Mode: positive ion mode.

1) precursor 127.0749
81.074 : 13, 99.042 : 8, 99.082 : 48 C6H11O+, 109.069 : 19, 127.077 : 100 precursor
Interpretation: C7H11O2+; most likely C7H10O2 as [M+H]+. No structure assigned. Confidence 0.91. Observed at 1.0 min.
Candidates for C7H10O2 [M+H]+, with the chance of each: 0.15 3-ethyl-4-methyl-3H-furan-2-one, CCC1C(=O)OC=C1C; 0.07 4-hydroxy-2,3-dimethylcyclopent-3-en-1-one, CC1=C(O)CC(=O)C1C; 0.05 3-Methyl-1,2-cyclohexanedione, CC1CCCC(=O)C1=O; 0.73 something else

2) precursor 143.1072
83.086 : 3 C6H11+, 97.102 : 10 C7H13+, 107.089 : 6, 125.097 : 39 C8H13O+, 125.955 : 3,
129.051 : 4, 143.107 : 100 precursor
Interpretation: C8H15O2+; most likely C8H14O2 as [M+H]+. No structure assigned. Likely class: Lactones. Confidence 0.97. Observed at 1.3 min.
Candidates for C8H14O2 [M+H]+, with the chance of each: 0.21 CCCC1CCCC(=O)O1; 0.12 gamma-Octanolactone, CCCCC1CCC(=O)O1; 0.67 something else

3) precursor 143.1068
83.074 : 2, 97.102 : 8 C7H13+, 107.084 : 11 C8H11+, 123.969 : 2, 125.097 : 38 C8H13O+,
126.104 : 4, 131.956 : 3, 143.107 : 100 precursor
Interpretation: C8H15O2+; most likely C8H14O2 as [M+H]+. No structure assigned. Likely class: Lactones. Confidence 0.96. Observed at 1.3 min.
Candidates for C8H14O2 [M+H]+, with the chance of each: 0.21 CCCC1CCCC(=O)O1; 0.12 gamma-Octanolactone, CCCCC1CCC(=O)O1; 0.67 something else

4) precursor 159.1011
97.066 : 51 C6H9O+, 113.097 : 7 C7H13O+, 123.081 : 12 C8H11O+, 128.918 : 6, 141.058 : 22,
141.092 : 100 C8H13O2+, 142.085 : 15
Interpretation: C8H15O3+; most likely C8H14O3 as [M+H]+. No structure assigned. Confidence 0.95. Observed at 1.6 min.

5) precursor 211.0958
81.024 : 6, 85.068 : 6, 95.084 : 6 C7H11+, 97.069 : 6, 105.033 : 32 C7H5O+,
109.068 : 6, 111.081 : 6 C7H11O+, 123.068 : 6, 125.022 : 4 C6H5O3+, 131.044 : 5,
147.117 : 5, 149.027 : 8, 149.060 : 100 C9H9O2+, 149.098 : 4 C10H13O+, 150.067 : 14,
163.076 : 6 C10H11O2+, 165.090 : 4 C10H13O2+, 165.115 : 4, 193.086 : 10 C11H13O3+, 196.992 : 5,
203.094 : 5, 211.098 : 45 precursor
Interpretation: The ion is C11H15O4+. Likely class: Benzene and substituted derivatives. Confidence 1.00. Observed at 2.5 min.

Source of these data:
Organism or sample type: Homo sapiens
Instrument: maXis
Run details: treatment: decomposition of donor body outdoors; clinical group: deceased; extract: 80% methanol; material: skin swab; method: reverse phase C18, positive ESI, maXis II
Data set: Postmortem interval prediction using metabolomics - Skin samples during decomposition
